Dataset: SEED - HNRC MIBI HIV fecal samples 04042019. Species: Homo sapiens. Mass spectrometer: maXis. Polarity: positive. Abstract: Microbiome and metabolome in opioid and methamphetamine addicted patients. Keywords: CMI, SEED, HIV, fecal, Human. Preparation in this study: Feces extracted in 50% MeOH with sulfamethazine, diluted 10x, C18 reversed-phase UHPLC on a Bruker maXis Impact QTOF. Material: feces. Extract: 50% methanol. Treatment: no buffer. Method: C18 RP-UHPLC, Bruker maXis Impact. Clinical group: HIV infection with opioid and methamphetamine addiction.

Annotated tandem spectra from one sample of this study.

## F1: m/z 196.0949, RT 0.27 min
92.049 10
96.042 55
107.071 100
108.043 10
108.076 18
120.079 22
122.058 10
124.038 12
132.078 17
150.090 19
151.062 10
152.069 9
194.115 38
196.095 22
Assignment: Ion formula C10H14NO3+; adduct and structure open. Estimated probability 0.99.
Peak assignments: 196.095 = C10H14NO3+ precursor; 152.069 = C8H10NO2+ loss of C2H4O; 150.090 = C9H12NO+ loss of CH2O2; 124.038 = C6H6NO2+ loss of C4H8O; 122.058 = C7H8NO+ loss of C3H6O2; 120.079 = C8H10N+ loss of C2H4O3; 108.043 = C6H6NO+ loss of C4H8O2; 96.042 = C5H6NO+; 92.049 = C6H6N+

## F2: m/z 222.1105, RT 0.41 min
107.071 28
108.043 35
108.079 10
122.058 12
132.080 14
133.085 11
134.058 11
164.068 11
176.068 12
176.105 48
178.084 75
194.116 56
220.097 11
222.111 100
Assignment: C12H16NO3+; most likely C12H15NO3 as [M+H]+. No structure assigned. Estimated probability 0.97.
Peak assignments: 222.111 = C12H16NO3+ precursor; 194.116 = C11H16NO2+ loss of CO; 178.084 = C10H12NO2+ loss of C2H4O; 176.105 = C11H14NO+ loss of CH2O2; 176.068 = C10H10NO2+ loss of C2H6O; 164.068 = C9H10NO2+ loss of C3H6O; 134.058 = C8H8NO+ loss of C4H8O2; 132.080 = C9H10N+ loss of C3H6O3; 122.058 = C7H8NO+; 108.079 = C7H10N+; 108.043 = C6H6NO+

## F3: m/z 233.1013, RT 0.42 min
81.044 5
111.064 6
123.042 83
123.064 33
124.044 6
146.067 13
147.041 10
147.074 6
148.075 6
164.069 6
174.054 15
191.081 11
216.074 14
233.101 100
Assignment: C11H13N4O2+; most likely C11H12N4O2 as [M+H]+. No structure assigned. Likely class: Phenols. Estimated probability 0.98.
Peak assignments: 233.101 = C11H13N4O2+ precursor; 216.074 = C11H10N3O2+ loss of NH3; 191.081 = C10H11N2O2+ loss of CH2N2; 174.054 = C10H8NO2+ loss of CH5N3; 164.069 = C9H10NO2+ loss of C2H3N3; 148.075 = C9H10NO+ loss of C2H3N3O; 123.064 = C5H7N4+; 123.042 = C7H7O2+; 81.044 = C4H5N2+
Possible structures for C11H12N4O2 [M+H]+ (probability): 5-[(2,4-diaminopyrimidin-5-yl)methyl]benzene-1,3-diol, Nc1ncc(Cc2cc(O)cc(O)c2)c(N)n1 (0.46); 4-[(2,4-diaminopyrimidin-5-yl)methyl]benzene-1,2-diol, Nc1ncc(Cc2ccc(O)c(O)c2)c(N)n1 (0.09); other (0.45)

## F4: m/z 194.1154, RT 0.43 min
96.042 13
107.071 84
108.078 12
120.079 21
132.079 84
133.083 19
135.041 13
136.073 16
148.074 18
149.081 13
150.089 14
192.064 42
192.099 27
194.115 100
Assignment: Ion formula C11H16NO2+; adduct and structure open. May be an in-source fragment. Estimated probability 0.95.
Peak assignments: 194.115 = C11H16NO2+ precursor; 150.089 = C9H12NO+ loss of C2H4O; 148.074 = C9H10NO+ loss of C2H6O; 136.073 = C8H10NO+ loss of C3H6O; 132.079 = C9H10N+ loss of C2H6O2; 120.079 = C8H10N+ loss of C3H6O2; 108.078 = C7H10N+ loss of C4H6O2; 96.042 = C5H6NO+ loss of C6H10O

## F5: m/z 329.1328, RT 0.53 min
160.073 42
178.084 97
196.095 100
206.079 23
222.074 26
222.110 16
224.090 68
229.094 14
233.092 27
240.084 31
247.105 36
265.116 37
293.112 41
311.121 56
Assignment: C14H21N2O7+; most likely C14H20N2O7 as [M+H]+. No structure assigned. Estimated probability 0.90.
Peak assignments: 311.121 = C14H19N2O6+ loss of H2O; 293.112 = C14H17N2O5+ loss of 2 H2O; 265.116 = C13H17N2O4+ loss of CH2O2 + H2O; 247.105 = C13H15N2O3+ loss of CH6O4; 240.084 = C11H14NO5+ loss of C3H7NO2; 233.092 = C12H13N2O3+ loss of C2H8O4; 229.094 = C13H13N2O2+; 224.090 = C11H14NO4+; 222.110 = C12H16NO3+; 222.074 = C11H12NO4+; 206.079 = C11H12NO3+; 196.095 = C10H14NO3+; 178.084 = C10H12NO2+; 160.073 = C10H10NO+

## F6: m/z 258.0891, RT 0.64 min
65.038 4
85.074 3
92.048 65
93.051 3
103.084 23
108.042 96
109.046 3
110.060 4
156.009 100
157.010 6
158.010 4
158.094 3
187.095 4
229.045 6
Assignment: C10H16N3O3S+; most likely C10H15N3O3S as [M+H]+. No structure assigned. Likely class: Benzene and substituted derivatives. Estimated probability 0.94.
Peak assignments: 156.009 = C6H6NO2S+; 110.060 = C6H8NO+; 108.042 = C6H6NO+; 103.084 = C4H11N2O+; 92.048 = C6H6N+; 65.038 = C5H5+

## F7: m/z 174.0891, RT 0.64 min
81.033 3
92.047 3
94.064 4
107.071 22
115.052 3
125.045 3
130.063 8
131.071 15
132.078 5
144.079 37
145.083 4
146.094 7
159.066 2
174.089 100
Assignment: Ion formula C11H12NO+; adduct and structure open. Estimated probability 0.99.
Peak assignments: 174.089 = C11H12NO+ precursor; 146.094 = C10H12N+ loss of CO; 144.079 = C10H10N+ loss of CH2O; 130.063 = C9H8N+ loss of C2H4O; 115.052 = C9H7+ loss of C2H5NO; 94.064 = C6H8N+ loss of C5H4O; 81.033 = C5H5O+ loss of C6H7N
Possible structures (probability): C[n+]1cccc(Cc2ccco2)c1 as [M]+ (in silico) (0.06); 5-(furan-2-ylmethyl)-2-methylpyridine, Cc1ccc(Cc2ccco2)cn1 as [M+H]+ (0.04); other (0.90)

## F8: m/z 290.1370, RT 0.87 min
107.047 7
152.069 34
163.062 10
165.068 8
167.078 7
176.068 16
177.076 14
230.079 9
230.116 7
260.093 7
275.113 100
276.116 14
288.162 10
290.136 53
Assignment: C16H20NO4+; most likely C16H19NO4 as [M+H]+. No structure assigned. Estimated probability 0.82.
Peak assignments: 290.136 = C16H20NO4+ precursor; 230.116 = C14H16NO2+ loss of C2H4O2; 230.079 = C13H12NO3+ loss of C3H8O; 176.068 = C10H10NO2+; 165.068 = C13H9+; 152.069 = C8H10NO2+; 107.047 = C7H7O+

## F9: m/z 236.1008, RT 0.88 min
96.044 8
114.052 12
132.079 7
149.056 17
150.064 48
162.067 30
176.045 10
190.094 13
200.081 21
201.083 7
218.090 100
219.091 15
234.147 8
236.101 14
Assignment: C11H14N3O3+; most likely C11H13N3O3 as [M+H]+. No structure assigned. Likely class: Carboxylic acids and derivatives. Estimated probability 0.95.
Peak assignments: 236.101 = C11H14N3O3+ precursor; 218.090 = C11H12N3O2+ loss of H2O; 200.081 = C11H10N3O+ loss of 2 H2O; 190.094 = C10H12N3O+ loss of CH2O2; 176.045 = C8H6N3O2+ loss of C3H8O; 150.064 = C7H8N3O+ loss of C4H6O2; 132.079 = C9H10N+; 114.052 = C5H8NO2+; 96.044 = C5H6NO+
Possible structures for C11H13N3O3 [M+H]+ (probability): O=C(O)CCCNc1nc2ccc(O)cc2[nH]1 (in silico) (0.18); other (0.82)

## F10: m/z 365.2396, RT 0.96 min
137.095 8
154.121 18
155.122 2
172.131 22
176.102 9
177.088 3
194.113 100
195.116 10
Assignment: Ion formula C18H34N2NaO4+; adduct and structure open. Likely class: Carboxylic acids and derivatives. Estimated probability 0.98.
Peak assignments: 194.113 = C9H17NNaO2+; 176.102 = C9H15NNaO+; 172.131 = C9H18NO2+; 154.121 = C9H16NO+; 137.095 = C9H13O+

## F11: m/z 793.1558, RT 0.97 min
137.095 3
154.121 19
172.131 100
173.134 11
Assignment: No confident match or formula.

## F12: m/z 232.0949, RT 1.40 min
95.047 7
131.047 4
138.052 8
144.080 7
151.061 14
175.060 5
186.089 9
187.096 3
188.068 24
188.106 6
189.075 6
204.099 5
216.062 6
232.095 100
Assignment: Ion formula C13H14NO3+; adduct and structure open. Estimated probability 0.99.
Peak assignments: 232.095 = C13H14NO3+ precursor; 216.062 = C12H10NO3+ loss of CH4; 204.099 = C12H14NO2+ loss of CO; 188.106 = C12H14NO+ loss of CO2; 188.068 = C11H10NO2+ loss of C2H4O; 186.089 = C12H12NO+ loss of CH2O2; 144.080 = C10H10N+ loss of C3H4O3; 131.047 = C9H7O+; 95.047 = C6H7O+

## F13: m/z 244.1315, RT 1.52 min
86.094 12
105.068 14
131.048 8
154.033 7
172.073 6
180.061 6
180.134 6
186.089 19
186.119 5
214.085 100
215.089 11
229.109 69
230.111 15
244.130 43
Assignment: C15H18NO2+; most likely C15H17NO2 as [M+H]+. No structure assigned. Estimated probability 0.88.
Peak assignments: 244.130 = C15H18NO2+ precursor; 214.085 = C13H12NO2+ loss of C2H6; 186.089 = C12H12NO+ loss of C3H6O; 172.073 = C11H10NO+ loss of C4H8O; 131.048 = C9H7O+; 105.068 = C8H9+; 86.094 = C5H12N+
Possible structures for C15H17NO2 [M+H]+ (probability): 5,8-dimethoxy-1,2,3,4-tetrahydroacridine, COc1ccc(OC)c2nc3c(cc12)CCCC3 (0.12); other (0.88)

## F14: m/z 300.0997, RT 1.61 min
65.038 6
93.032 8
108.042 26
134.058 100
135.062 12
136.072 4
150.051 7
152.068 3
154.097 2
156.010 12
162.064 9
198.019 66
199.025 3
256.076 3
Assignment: C12H18N3O4S+; most likely C12H17N3O4S as [M+H]+. No structure assigned. Likely class: Benzene and substituted derivatives. Estimated probability 0.90.
Peak assignments: 198.019 = C8H8NO3S+; 162.064 = C8H8N3O+; 156.010 = C6H6NO2S+; 150.051 = C3H8N3O4+; 134.058 = C8H8NO+; 108.042 = C6H6NO+; 93.032 = C6H5O+; 65.038 = C5H5+

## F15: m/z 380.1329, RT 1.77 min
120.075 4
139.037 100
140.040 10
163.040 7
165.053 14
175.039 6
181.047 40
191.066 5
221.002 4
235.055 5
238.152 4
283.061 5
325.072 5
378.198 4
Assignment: C18H22NO8+; most likely C18H18O8 as [M+NH4]+. No structure assigned. Estimated probability 0.96.
Peak assignments: 181.047 = C9H9O4+; 165.053 = C9H9O3+; 139.037 = C7H7O3+

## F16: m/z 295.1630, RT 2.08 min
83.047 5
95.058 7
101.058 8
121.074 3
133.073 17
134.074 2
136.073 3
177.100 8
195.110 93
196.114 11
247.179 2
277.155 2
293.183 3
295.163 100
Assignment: Ion formula C15H23N2O4+; adduct and structure open. Estimated probability 1.00.
Peak assignments: 295.163 = C15H23N2O4+ precursor; 195.110 = C10H15N2O2+; 177.100 = C10H13N2O+; 101.058 = C5H9O2+; 95.058 = C5H7N2+; 83.047 = C5H7O+

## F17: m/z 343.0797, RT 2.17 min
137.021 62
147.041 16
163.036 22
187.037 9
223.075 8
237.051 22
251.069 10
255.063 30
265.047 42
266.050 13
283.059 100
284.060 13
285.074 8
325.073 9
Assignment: Ion formula C18H15O7+; adduct and structure open. Estimated probability 0.97.
Peak assignments: 285.074 = C16H13O5+ loss of C2H2O2; 283.059 = C16H11O5+ loss of C2H4O2; 265.047 = C16H9O4+ loss of C2H6O3; 255.063 = C15H11O4+ loss of C3H4O3; 251.069 = C16H11O3+ loss of C2H4O4; 237.051 = C15H9O3+; 187.037 = C11H7O3+; 137.021 = C7H5O3+

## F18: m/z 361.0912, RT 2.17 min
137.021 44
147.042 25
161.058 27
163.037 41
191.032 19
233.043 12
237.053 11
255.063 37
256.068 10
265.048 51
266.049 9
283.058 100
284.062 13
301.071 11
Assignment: Ion formula C18H17O8+; adduct and structure open. Estimated probability 0.99.
Peak assignments: 283.058 = C16H11O5+ loss of C2H6O3; 265.048 = C16H9O4+ loss of C2H8O4; 255.063 = C15H11O4+; 237.053 = C15H9O3+; 233.043 = C12H9O5+; 191.032 = C10H7O4+; 163.037 = C9H7O3+; 161.058 = C10H9O2+; 147.042 = C9H7O2+; 137.021 = C7H5O3+

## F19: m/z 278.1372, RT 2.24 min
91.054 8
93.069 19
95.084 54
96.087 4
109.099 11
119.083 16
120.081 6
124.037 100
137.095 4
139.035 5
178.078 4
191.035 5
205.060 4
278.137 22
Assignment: Ion formula C15H20NO4+; adduct and structure open. Estimated probability 0.95.
Peak assignments: 278.137 = C15H20NO4+ precursor; 137.095 = C9H13O+; 124.037 = C6H6NO2+; 119.083 = C9H11+; 109.099 = C8H13+; 95.084 = C7H11+; 93.069 = C7H9+; 91.054 = C7H7+

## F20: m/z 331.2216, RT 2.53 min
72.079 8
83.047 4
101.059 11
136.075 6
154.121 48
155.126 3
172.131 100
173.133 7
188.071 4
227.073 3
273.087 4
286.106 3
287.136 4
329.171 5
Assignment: C16H31N2O5+; most likely C16H30N2O5 as [M+H]+. No structure assigned. Likely class: Carboxylic acids and derivatives. Estimated probability 0.93.
Peak assignments: 172.131 = C9H18NO2+; 154.121 = C9H16NO+; 136.075 = C8H10NO+; 101.059 = C5H9O2+; 72.079 = C4H10N+

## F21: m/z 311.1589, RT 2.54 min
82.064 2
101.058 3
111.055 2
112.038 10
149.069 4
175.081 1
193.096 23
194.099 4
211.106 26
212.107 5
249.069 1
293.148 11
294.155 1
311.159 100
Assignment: Best ion formula, uncertain: C15H23N2O5+. Estimated probability 0.68.
Peak assignments: 311.159 = C15H23N2O5+ precursor; 293.148 = C15H21N2O4+ loss of H2O; 211.106 = C10H15N2O3+; 193.096 = C10H13N2O2+; 149.069 = C8H9N2O+; 112.038 = C5H6NO2+; 111.055 = C5H7N2O+; 101.058 = C5H9O2+; 82.064 = C5H8N+
Possible structures for C15H22N2O5 [M+H]+ (probability): 5-[[3-(4-carboxybutoxy)-2-pyridinyl]amino]pentanoic acid, O=C(O)CCCCNc1ncccc1OCCCCC(=O)O (0.31); O=C(O)CCCCN(CCCCC(=O)O)c1ncccc1O (in silico) (0.03); other (0.66)

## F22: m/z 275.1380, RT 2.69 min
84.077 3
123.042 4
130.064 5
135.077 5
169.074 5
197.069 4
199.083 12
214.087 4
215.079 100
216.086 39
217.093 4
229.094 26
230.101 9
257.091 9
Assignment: Best formula C15H18N2O3 as [M+H]+; not identified further.
Peak assignments: 229.094 = C13H13N2O2+ loss of C2H6O; 215.079 = C12H11N2O2+ loss of C3H8O; 199.083 = C12H11N2O+ loss of C3H8O2; 197.069 = C12H9N2O+ loss of C3H10O2; 169.074 = C11H9N2+; 130.064 = C9H8N+

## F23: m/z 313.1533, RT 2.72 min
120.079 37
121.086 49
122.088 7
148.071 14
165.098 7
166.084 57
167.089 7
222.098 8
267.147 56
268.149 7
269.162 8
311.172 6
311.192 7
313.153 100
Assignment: C18H21N2O3+; most likely C18H20N2O3 as [M+H]+. No structure assigned. Likely class: Carboxylic acids and derivatives. Estimated probability 0.93.
Peak assignments: 313.153 = C18H21N2O3+ precursor; 269.162 = C17H21N2O+ loss of CO2; 267.147 = C17H19N2O+ loss of CH2O2; 166.084 = C9H12NO2+; 120.079 = C8H10N+
Possible structures for C18H20N2O3 [M+H]+ (probability): Phe-Phe, NC(Cc1ccccc1)C(=O)NC(Cc1ccccc1)C(=O)O (0.27); other (0.73)

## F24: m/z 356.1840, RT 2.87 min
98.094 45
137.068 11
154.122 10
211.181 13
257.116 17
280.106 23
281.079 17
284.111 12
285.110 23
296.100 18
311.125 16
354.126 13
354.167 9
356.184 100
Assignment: Ion formula C21H26NO4+; adduct and structure open. Estimated probability 0.90.
Peak assignments: 356.184 = C21H26NO4+ precursor; 311.125 = C19H19O4+ loss of C2H7N; 285.110 = C17H17O4+ loss of C4H9N; 257.116 = C16H17O3+ loss of C5H9NO; 154.122 = C9H16NO+; 98.094 = C6H12N+

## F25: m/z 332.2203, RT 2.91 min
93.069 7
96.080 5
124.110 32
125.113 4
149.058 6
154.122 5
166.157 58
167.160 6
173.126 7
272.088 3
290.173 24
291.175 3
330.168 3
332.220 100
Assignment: C20H30NO3+; most likely C20H30NO3 as [M]+. No structure assigned. Likely class: Tropane alkaloids. Estimated probability 0.95.
Peak assignments: 332.220 = C20H30NO3+ precursor; 290.173 = C17H24NO3+ loss of C3H6; 166.157 = C11H20N+; 154.122 = C9H16NO+; 149.058 = C9H9O2+; 124.110 = C8H14N+; 96.080 = C6H10N+; 93.069 = C7H9+

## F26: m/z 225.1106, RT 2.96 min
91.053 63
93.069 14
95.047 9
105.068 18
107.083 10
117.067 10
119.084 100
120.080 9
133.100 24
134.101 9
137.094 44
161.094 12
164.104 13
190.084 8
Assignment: Ion formula C12H17O4+; adduct and structure open. Estimated probability 1.00.
Peak assignments: 161.094 = C11H13O+ loss of CH2O2 + H2O; 137.094 = C9H13O+ loss of C3H4O3; 133.100 = C10H13+ loss of C2H4O4; 119.084 = C9H11+; 107.083 = C8H11+; 105.068 = C8H9+; 95.047 = C6H7O+; 93.069 = C7H9+; 91.053 = C7H7+

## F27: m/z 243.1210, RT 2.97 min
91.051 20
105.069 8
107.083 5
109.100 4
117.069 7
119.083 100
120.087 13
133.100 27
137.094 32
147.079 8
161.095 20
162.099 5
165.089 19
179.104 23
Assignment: C12H19O5+; most likely C12H18O5 as [M+H]+. No structure assigned. Estimated probability 0.96.
Peak assignments: 179.104 = C11H15O2+ loss of CH2O2 + H2O; 165.089 = C10H13O2+ loss of C2H6O3; 161.095 = C11H13O+ loss of CH6O4; 147.079 = C10H11O+ loss of C2H8O4; 137.094 = C9H13O+; 133.100 = C10H13+; 119.083 = C9H11+; 117.069 = C9H9+; 109.100 = C8H13+; 107.083 = C8H11+; 105.069 = C8H9+

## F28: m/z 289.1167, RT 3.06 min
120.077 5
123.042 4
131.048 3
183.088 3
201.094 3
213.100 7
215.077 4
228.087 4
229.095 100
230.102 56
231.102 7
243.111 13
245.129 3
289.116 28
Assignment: C15H17N2O4+; most likely C15H16N2O4 as [M+H]+. No structure assigned. Estimated probability 0.77.
Peak assignments: 289.116 = C15H17N2O4+ precursor; 243.111 = C14H15N2O2+ loss of CH2O2; 229.095 = C13H13N2O2+ loss of C2H4O2; 213.100 = C13H13N2O+ loss of C2H4O3

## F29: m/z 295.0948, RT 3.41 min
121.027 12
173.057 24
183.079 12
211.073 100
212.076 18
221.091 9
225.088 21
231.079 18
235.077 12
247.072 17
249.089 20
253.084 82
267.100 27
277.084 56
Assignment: Level 3: related to the [M+H]+ ion of Rabelomycin, CC1(O)CC(=O)c2c(cc(O)c3c2C(=O)c2cccc(O)c2C3=O)C1, with -CO2 (-43.9898 Da). Likely C18H14O4, observed as [M+H]+. The link is tentative.
Peak assignments: 277.084 = C18H13O3+ loss of H2O; 253.084 = C16H13O3+ loss of C2H2O; 249.089 = C17H13O2+ loss of CH2O2; 247.072 = C17H11O2+ loss of CH4O2; 231.079 = C17H11O+ loss of CH2O2 + H2O; 211.073 = C14H11O2+ loss of C4H4O2; 183.079 = C13H11O+; 173.057 = C11H9O2+; 121.027 = C7H5O2+

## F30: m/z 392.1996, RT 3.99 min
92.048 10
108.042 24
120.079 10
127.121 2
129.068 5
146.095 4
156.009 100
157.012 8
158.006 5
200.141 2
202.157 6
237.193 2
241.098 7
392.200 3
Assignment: C20H30N3O3S+; most likely C20H29N3O3S as [M+H]+. No structure assigned. Likely class: Benzene and substituted derivatives. Estimated probability 0.99.
Peak assignments: 392.200 = C20H30N3O3S+ precursor; 241.098 = C11H17N2O2S+; 202.157 = C14H20N+; 156.009 = C6H6NO2S+; 146.095 = C10H12N+; 129.068 = C10H9+; 120.079 = C8H10N+; 108.042 = C6H6NO+; 92.048 = C6H6N+
Possible structures for C20H29N3O3S [M+H]+ (probability): CC(C)CN(CC(O)C(N)Cc1ccccc1)S(=O)(=O)c1ccc(N)cc1 (0.56); other (0.44)

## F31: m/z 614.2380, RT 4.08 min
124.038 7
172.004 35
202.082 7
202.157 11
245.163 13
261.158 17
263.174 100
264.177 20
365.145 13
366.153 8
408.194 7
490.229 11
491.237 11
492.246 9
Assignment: Not annotated.

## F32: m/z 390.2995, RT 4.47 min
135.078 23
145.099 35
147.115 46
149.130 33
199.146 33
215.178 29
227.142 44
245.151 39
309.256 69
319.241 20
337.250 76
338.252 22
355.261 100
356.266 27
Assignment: Best ion formula, uncertain: C24H40NO3+. Likely class: Steroids and steroid derivatives. Estimated probability 0.80.
Peak assignments: 355.261 = C24H35O2+ loss of H2O + NH3; 337.250 = C24H33O+ loss of 2 H2O + NH3; 319.241 = C24H31+ loss of H9NO3; 309.256 = C23H33+ loss of CH7NO3; 245.151 = C16H21O2+; 215.178 = C16H23+; 199.146 = C15H19+; 149.130 = C11H17+; 147.115 = C11H15+; 145.099 = C11H13+; 135.078 = C9H11O+

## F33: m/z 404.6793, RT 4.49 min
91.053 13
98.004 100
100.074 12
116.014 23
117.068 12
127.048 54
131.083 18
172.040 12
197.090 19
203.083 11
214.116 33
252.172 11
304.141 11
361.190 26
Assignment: Unassigned.
